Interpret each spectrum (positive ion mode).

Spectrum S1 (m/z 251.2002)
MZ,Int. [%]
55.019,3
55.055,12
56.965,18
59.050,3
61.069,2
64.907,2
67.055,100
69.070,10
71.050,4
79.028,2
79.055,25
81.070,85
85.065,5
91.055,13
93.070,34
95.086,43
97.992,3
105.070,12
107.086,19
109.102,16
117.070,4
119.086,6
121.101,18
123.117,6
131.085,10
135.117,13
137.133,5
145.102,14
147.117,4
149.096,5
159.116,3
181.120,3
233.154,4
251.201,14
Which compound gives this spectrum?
Ion formula C16H27O2+; adduct and structure open. Likely class: Fatty Acyls. CE 27.5.
Annotated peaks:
- 251.201 precursor
- 149.096 C10H13O+
- 137.133 C10H17+
- 135.117 C10H15+
- 131.085 C10H11+
- 123.117 C9H15+
- 121.101 C9H13+
- 119.086 C9H11+
- 117.070 C9H9+
- 109.102 C8H13+
- 107.086 C8H11+
- 105.070 C8H9+
- 95.086 C7H11+
- 93.070 C7H9+
- 91.055 C7H7+
- 85.065 C5H9O+
- 81.070 C6H9+
- 79.055 C6H7+
- 69.070 C5H9+
- 67.055 C5H7+
- 55.055 C4H7+

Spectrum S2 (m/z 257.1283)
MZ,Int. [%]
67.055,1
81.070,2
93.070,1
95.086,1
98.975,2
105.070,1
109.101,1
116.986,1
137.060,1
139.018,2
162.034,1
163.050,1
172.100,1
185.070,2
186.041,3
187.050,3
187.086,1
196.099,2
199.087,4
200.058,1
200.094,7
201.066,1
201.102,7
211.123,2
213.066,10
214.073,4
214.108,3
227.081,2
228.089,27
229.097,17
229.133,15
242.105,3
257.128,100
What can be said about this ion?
Ion formula C15H17N2O2+; adduct and structure open. CE 27.5.
Annotated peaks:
- 257.128 precursor
- 229.097 C13H13N2O2+ loss of C2H4
- 228.089 C13H12N2O2+•
- 227.081 C13H11N2O2+ loss of C2H6
- 214.073 C12H10N2O2+•
- 213.066 C12H9N2O2+ loss of C3H8
- 211.123 C14H15N2+ loss of CH2O2
- 201.102 C12H13N2O+ loss of C3H4O
- 200.094 C12H12N2O+•
- 199.087 C12H11N2O+ loss of C3H6O
- 187.050 C10H7N2O2+ loss of C5H10
- 185.070 C11H9N2O+ loss of C4H8O
- 163.050 C8H7N2O2+ loss of C7H10
- 95.086 C7H11+
- 93.070 C7H9+
- 81.070 C6H9+
- 67.055 C5H7+

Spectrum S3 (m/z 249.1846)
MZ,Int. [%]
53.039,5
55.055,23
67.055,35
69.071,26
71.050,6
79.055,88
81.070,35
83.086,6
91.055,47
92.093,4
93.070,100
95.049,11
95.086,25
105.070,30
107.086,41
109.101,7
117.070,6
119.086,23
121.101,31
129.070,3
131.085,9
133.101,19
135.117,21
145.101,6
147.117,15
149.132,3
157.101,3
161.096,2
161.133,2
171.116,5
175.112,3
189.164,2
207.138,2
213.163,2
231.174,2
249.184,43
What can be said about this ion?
Ion formula C16H25O2+; adduct and structure open. CE 27.5.
Annotated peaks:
- 249.184 precursor
- 171.116 C13H15+ loss of C3H10O2
- 147.117 C11H15+
- 145.101 C11H13+
- 135.117 C10H15+
- 133.101 C10H13+
- 131.085 C10H11+
- 121.101 C9H13+
- 119.086 C9H11+
- 117.070 C9H9+
- 109.101 C8H13+
- 107.086 C8H11+
- 105.070 C8H9+
- 95.086 C7H11+
- 95.049 C6H7O+
- 93.070 C7H9+
- 91.055 C7H7+
- 83.086 C6H11+
- 81.070 C6H9+
- 79.055 C6H7+
- 71.050 C4H7O+
- 69.071 C5H9+
- 67.055 C5H7+
- 55.055 C4H7+
- 53.039 C4H5+

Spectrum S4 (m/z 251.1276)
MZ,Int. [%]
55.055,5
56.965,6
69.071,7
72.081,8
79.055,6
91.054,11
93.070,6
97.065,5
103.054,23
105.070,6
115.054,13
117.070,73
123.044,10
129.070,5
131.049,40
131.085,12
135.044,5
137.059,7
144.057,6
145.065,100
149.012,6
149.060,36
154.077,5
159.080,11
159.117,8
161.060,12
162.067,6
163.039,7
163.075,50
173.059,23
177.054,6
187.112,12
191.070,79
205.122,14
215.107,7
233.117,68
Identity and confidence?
C14H19O4+; most likely C14H18O4 as [M+H]+. No structure assigned. CE 27.5.
Annotated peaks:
- 233.117 C14H17O3+ loss of H2O
- 215.107 C14H15O2+ loss of 2 H2O
- 205.122 C13H17O2+ loss of CH2O2
- 191.070 C11H11O3+ loss of C3H8O
- 187.112 C13H15O+ loss of CH2O2 + H2O
- 177.054 C10H9O3+ loss of C4H10O
- 173.059 C11H9O2+ loss of C3H10O2
- 163.075 C10H11O2+ loss of C4H8O2
- 163.039 C9H7O3+ loss of C5H12O
- 161.060 C10H9O2+ loss of C4H10O2
- 159.117 C12H15+ loss of C2H4O4
- 159.080 C11H11O+ loss of C3H8O3
- 149.060 C9H9O2+
- 145.065 C10H9O+
- 137.059 C8H9O2+
- 135.044 C8H7O2+
- 131.085 C10H11+
- 131.049 C9H7O+
- 129.070 C10H9+
- 123.044 C7H7O2+
- 117.070 C9H9+
- 115.054 C9H7+
- 105.070 C8H9+
- 103.054 C8H7+
- 97.065 C6H9O+
- 93.070 C7H9+
- 91.054 C7H7+
- 79.055 C6H7+
- 69.071 C5H9+
- 55.055 C4H7+

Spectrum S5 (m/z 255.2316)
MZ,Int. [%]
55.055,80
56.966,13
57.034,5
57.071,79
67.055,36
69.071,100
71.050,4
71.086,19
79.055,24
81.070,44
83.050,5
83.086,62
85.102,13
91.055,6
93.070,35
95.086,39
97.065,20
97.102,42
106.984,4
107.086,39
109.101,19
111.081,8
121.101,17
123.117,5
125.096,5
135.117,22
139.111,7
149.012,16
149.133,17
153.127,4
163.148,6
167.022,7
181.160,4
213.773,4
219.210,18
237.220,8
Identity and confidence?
Ion formula C16H31O2+; adduct and structure open. Likely class: Fatty Acyls. CE 27.5.
Annotated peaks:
- 219.210 C16H27+ loss of 2 H2O
- 153.127 C10H17O+
- 139.111 C9H15O+
- 135.117 C10H15+
- 125.096 C8H13O+
- 123.117 C9H15+
- 121.101 C9H13+
- 111.081 C7H11O+
- 109.101 C8H13+
- 107.086 C8H11+
- 97.102 C7H13+
- 97.065 C6H9O+
- 95.086 C7H11+
- 93.070 C7H9+
- 91.055 C7H7+
- 85.102 C6H13+
- 83.086 C6H11+
- 83.050 C5H7O+
- 81.070 C6H9+
- 79.055 C6H7+
- 71.086 C5H11+
- 69.071 C5H9+
- 67.055 C5H7+
- 57.071 C4H9+
- 57.034 C3H5O+
- 55.055 C4H7+

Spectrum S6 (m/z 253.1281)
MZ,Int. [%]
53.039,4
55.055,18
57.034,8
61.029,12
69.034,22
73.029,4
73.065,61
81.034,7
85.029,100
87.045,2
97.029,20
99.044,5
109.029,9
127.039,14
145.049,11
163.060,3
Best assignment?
C10H21O7+; most likely C10H20O7 as [M+H]+. No structure assigned. CE 27.5.
Annotated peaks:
- 127.039 C6H7O3+
- 109.029 C6H5O2+
- 99.044 C5H7O2+
- 97.029 C5H5O2+
- 85.029 C4H5O2+
- 81.034 C5H5O+
- 73.065 C4H9O+
- 73.029 C3H5O2+
- 69.034 C4H5O+
- 61.029 C2H5O2+
- 57.034 C3H5O+
- 55.055 C4H7+

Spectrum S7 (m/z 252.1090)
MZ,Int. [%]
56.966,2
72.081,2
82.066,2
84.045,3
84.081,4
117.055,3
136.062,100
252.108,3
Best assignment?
C10H13N5O3, seen as [M+H]+. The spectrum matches Deoxyadenosine, Nc1ncnc2c1ncn2C1CC(O)C(CO)O1 (MSI level 2). Alternative with the same formula: 5'-deoxyadenosine (CC1OC(n2cnc3c(N)ncnc32)C(O)C1O). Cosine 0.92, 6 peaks. CE 27.5.
Annotated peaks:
- 252.108 precursor
- 136.062 C5H6N5+
- 117.055 C5H9O3+

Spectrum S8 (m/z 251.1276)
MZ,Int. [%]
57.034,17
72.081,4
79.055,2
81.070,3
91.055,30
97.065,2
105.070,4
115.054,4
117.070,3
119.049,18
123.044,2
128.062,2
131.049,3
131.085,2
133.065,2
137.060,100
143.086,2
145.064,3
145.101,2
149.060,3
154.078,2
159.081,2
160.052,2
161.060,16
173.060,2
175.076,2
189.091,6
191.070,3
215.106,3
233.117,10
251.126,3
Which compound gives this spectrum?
Ion formula C14H19O4+; adduct and structure open. CE 27.5.
Annotated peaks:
- 251.126 precursor
- 233.117 C14H17O3+ loss of H2O
- 189.091 C12H13O2+ loss of C2H6O2
- 161.060 C10H9O2+ loss of C4H10O2
- 137.060 C8H9O2+
- 119.049 C8H7O+
- 115.054 C9H7+
- 91.055 C7H7+
- 57.034 C3H5O+

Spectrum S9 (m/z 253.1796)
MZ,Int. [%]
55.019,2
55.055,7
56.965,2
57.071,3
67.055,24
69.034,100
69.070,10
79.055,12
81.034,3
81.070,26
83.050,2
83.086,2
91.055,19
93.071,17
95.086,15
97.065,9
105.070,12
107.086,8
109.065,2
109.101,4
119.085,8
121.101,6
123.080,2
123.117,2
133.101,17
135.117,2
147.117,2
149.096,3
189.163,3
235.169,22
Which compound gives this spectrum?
Ion formula C15H25O3+; adduct and structure open. CE 27.5.
Annotated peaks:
- 235.169 C15H23O2+ loss of H2O
- 133.101 C10H13+
- 121.101 C9H13+
- 119.085 C9H11+
- 107.086 C8H11+
- 105.070 C8H9+
- 97.065 C6H9O+
- 95.086 C7H11+
- 93.071 C7H9+
- 91.055 C7H7+
- 81.070 C6H9+
- 79.055 C6H7+
- 69.070 C5H9+
- 69.034 C4H5O+
- 67.055 C5H7+
- 55.055 C4H7+

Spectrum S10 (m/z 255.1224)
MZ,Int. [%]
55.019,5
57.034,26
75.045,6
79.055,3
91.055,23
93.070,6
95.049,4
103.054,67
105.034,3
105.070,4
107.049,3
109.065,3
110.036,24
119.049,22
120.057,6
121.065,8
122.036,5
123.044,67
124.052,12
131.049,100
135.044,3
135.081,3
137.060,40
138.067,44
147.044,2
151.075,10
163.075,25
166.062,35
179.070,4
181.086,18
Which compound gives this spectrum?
C13H19O5+; most likely C13H18O5 as [M+H]+. No structure assigned. CE 27.5.
Annotated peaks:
- 181.086 C10H13O3+ loss of C3H6O2
- 166.062 C9H10O3+•
- 163.075 C10H11O2+ loss of C3H8O3
- 151.075 C9H11O2+
- 138.067 C8H10O2+•
- 137.060 C8H9O2+
- 131.049 C9H7O+
- 124.052 C7H8O2+•
- 123.044 C7H7O2+
- 121.065 C8H9O+
- 119.049 C8H7O+
- 110.036 C6H6O2+•
- 105.070 C8H9+
- 103.054 C8H7+
- 93.070 C7H9+
- 91.055 C7H7+
- 75.045 C3H7O2+
- 57.034 C3H5O+
- 55.019 C3H3O+

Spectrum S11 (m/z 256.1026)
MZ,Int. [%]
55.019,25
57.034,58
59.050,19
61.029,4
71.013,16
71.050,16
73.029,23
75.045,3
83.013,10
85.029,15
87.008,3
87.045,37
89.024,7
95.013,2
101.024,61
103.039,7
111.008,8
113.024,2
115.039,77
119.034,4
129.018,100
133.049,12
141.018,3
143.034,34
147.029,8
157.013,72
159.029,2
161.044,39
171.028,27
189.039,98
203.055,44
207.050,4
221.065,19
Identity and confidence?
C8H18NO8+; most likely C8H14O8 as [M+NH4]+. No structure assigned. CE 27.5.
Annotated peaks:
- 221.065 C8H13O7+ loss of H2O + NH3
- 203.055 C8H11O6+ loss of 2 H2O + NH3
- 189.039 C7H9O6+ loss of CH9NO2
- 171.028 C7H7O5+ loss of CH11NO3
- 161.044 C6H9O5+ loss of C2H9NO3
- 157.013 C6H5O5+ loss of C2H13NO3
- 147.029 C5H7O5+
- 143.034 C6H7O4+
- 133.049 C5H9O4+
- 129.018 C5H5O4+
- 115.039 C5H7O3+
- 111.008 C5H3O3+
- 103.039 C4H7O3+
- 101.024 C4H5O3+
- 89.024 C3H5O3+
- 87.045 C4H7O2+
- 85.029 C4H5O2+
- 83.013 C4H3O2+
- 73.029 C3H5O2+
- 71.050 C4H7O+
- 71.013 C3H3O2+
- 59.050 C3H7O+
- 57.034 C3H5O+
- 55.019 C3H3O+

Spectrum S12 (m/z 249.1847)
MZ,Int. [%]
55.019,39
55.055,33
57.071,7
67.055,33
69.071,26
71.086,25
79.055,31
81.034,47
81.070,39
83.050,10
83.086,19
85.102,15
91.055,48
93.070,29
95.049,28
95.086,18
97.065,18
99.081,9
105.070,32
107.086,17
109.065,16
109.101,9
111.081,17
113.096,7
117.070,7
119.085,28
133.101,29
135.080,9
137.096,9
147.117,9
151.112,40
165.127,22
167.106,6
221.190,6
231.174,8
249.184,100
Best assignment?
Ion formula C16H25O2+; adduct and structure open. CE 27.5.
Annotated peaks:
- 249.184 precursor
- 231.174 C16H23O+ loss of H2O
- 221.190 C15H25O+ loss of CO
- 167.106 C10H15O2+ loss of C6H10
- 165.127 C11H17O+ loss of C5H8O
- 151.112 C10H15O+ loss of C6H10O
- 147.117 C11H15+
- 137.096 C9H13O+
- 135.080 C9H11O+
- 133.101 C10H13+
- 119.085 C9H11+
- 117.070 C9H9+
- 113.096 C7H13O+
- 111.081 C7H11O+
- 109.101 C8H13+
- 109.065 C7H9O+
- 107.086 C8H11+
- 105.070 C8H9+
- 99.081 C6H11O+
- 97.065 C6H9O+
- 95.086 C7H11+
- 95.049 C6H7O+
- 93.070 C7H9+
- 91.055 C7H7+
- 85.102 C6H13+
- 83.086 C6H11+
- 83.050 C5H7O+
- 81.070 C6H9+
- 81.034 C5H5O+
- 79.055 C6H7+
- 71.086 C5H11+
- 69.071 C5H9+
- 67.055 C5H7+
- 57.071 C4H9+
- 55.055 C4H7+
- 55.019 C3H3O+

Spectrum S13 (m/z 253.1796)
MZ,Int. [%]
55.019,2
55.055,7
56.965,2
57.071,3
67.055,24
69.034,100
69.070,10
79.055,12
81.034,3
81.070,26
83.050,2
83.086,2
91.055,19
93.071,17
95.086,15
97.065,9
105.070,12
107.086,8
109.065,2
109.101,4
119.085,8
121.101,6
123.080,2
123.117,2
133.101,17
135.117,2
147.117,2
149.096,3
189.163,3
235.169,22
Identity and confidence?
Ion formula C15H25O3+; adduct and structure open. CE 27.5.
Annotated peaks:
- 235.169 C15H23O2+ loss of H2O
- 133.101 C10H13+
- 121.101 C9H13+
- 119.085 C9H11+
- 107.086 C8H11+
- 105.070 C8H9+
- 97.065 C6H9O+
- 95.086 C7H11+
- 93.071 C7H9+
- 91.055 C7H7+
- 81.070 C6H9+
- 79.055 C6H7+
- 69.070 C5H9+
- 69.034 C4H5O+
- 67.055 C5H7+
- 55.055 C4H7+

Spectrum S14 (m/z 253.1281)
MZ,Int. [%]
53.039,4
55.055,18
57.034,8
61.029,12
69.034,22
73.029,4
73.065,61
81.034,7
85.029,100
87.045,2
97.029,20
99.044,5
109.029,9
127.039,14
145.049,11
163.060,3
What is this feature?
C10H21O7+; most likely C10H20O7 as [M+H]+. No structure assigned. CE 27.5.
Annotated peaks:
- 127.039 C6H7O3+
- 109.029 C6H5O2+
- 99.044 C5H7O2+
- 97.029 C5H5O2+
- 85.029 C4H5O2+
- 81.034 C5H5O+
- 73.065 C4H9O+
- 73.029 C3H5O2+
- 69.034 C4H5O+
- 61.029 C2H5O2+
- 57.034 C3H5O+
- 55.055 C4H7+

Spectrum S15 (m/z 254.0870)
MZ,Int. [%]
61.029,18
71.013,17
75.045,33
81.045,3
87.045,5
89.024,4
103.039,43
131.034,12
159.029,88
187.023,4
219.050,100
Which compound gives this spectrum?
C8H16NO8+; most likely C8H12O8 as [M+NH4]+. No structure assigned. CE 27.5.
Structure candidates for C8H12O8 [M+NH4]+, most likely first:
- COC(=O)C(O)C(O)(C(=O)OC)C(=O)OC (in silico), p=0.13
- COC(=O)C(O)C(O)(CC(=O)O)C(=O)OC, p=0.09
- something else, p=0.78
Annotated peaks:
- 219.050 C8H11O7+ loss of H2O + NH3
- 187.023 C7H7O6+ loss of CH9NO2
- 159.029 C6H7O5+ loss of C2H9NO3
- 131.034 C5H7O4+
- 103.039 C4H7O3+
- 89.024 C3H5O3+
- 87.045 C4H7O2+
- 75.045 C3H7O2+
- 71.013 C3H3O2+
- 61.029 C2H5O2+

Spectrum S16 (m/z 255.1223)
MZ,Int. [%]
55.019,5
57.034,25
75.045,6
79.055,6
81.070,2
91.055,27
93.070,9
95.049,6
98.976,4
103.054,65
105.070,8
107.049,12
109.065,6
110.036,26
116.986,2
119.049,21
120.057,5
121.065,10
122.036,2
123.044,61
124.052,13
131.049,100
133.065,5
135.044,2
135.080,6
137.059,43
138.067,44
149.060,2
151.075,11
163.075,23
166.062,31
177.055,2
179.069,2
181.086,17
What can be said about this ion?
C13H19O5+; most likely C13H18O5 as [M+H]+. No structure assigned. CE 27.5.
Annotated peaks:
- 181.086 C10H13O3+ loss of C3H6O2
- 166.062 C9H10O3+•
- 163.075 C10H11O2+ loss of C3H8O3
- 151.075 C9H11O2+
- 138.067 C8H10O2+•
- 137.059 C8H9O2+
- 135.080 C9H11O+
- 133.065 C9H9O+
- 131.049 C9H7O+
- 124.052 C7H8O2+•
- 123.044 C7H7O2+
- 121.065 C8H9O+
- 119.049 C8H7O+
- 110.036 C6H6O2+•
- 109.065 C7H9O+
- 107.049 C7H7O+
- 105.070 C8H9+
- 103.054 C8H7+
- 95.049 C6H7O+
- 93.070 C7H9+
- 91.055 C7H7+
- 79.055 C6H7+
- 75.045 C3H7O2+
- 57.034 C3H5O+
- 55.019 C3H3O+

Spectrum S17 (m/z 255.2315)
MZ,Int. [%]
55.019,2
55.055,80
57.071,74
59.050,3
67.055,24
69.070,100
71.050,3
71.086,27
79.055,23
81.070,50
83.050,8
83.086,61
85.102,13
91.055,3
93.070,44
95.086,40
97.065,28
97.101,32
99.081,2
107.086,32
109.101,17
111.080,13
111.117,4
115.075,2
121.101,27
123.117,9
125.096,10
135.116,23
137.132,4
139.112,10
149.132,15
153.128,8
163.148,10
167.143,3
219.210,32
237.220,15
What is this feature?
Ion formula C16H31O2+; adduct and structure open. Likely class: Fatty Acyls. CE 27.5.
Annotated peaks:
- 219.210 C16H27+ loss of 2 H2O
- 153.128 C10H17O+
- 139.112 C9H15O+
- 135.116 C10H15+
- 125.096 C8H13O+
- 123.117 C9H15+
- 121.101 C9H13+
- 111.117 C8H15+
- 111.080 C7H11O+
- 109.101 C8H13+
- 107.086 C8H11+
- 97.101 C7H13+
- 97.065 C6H9O+
- 95.086 C7H11+
- 93.070 C7H9+
- 85.102 C6H13+
- 83.086 C6H11+
- 83.050 C5H7O+
- 81.070 C6H9+
- 79.055 C6H7+
- 71.086 C5H11+
- 69.070 C5H9+
- 67.055 C5H7+
- 57.071 C4H9+
- 55.055 C4H7+

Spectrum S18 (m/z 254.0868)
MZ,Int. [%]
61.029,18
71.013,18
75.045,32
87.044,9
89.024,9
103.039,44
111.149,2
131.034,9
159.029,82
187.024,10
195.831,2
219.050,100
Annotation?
C8H16NO8+; most likely C8H12O8 as [M+NH4]+. No structure assigned. CE 27.5.
Structure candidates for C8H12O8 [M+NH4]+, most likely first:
- COC(=O)C(O)C(O)(C(=O)OC)C(=O)OC (in silico), p=0.13
- COC(=O)C(O)C(O)(CC(=O)O)C(=O)OC, p=0.09
- something else, p=0.78
Annotated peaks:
- 219.050 C8H11O7+ loss of H2O + NH3
- 187.024 C7H7O6+ loss of CH9NO2
- 159.029 C6H7O5+ loss of C2H9NO3
- 131.034 C5H7O4+
- 103.039 C4H7O3+
- 89.024 C3H5O3+
- 87.044 C4H7O2+
- 75.045 C3H7O2+
- 71.013 C3H3O2+
- 61.029 C2H5O2+

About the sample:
Species named by the depositors: Cycas revoluta
Instrument: Q Exactive
Dataset: Reference metabolome of Cycas revoluta, several tissues, redundant spectra removed
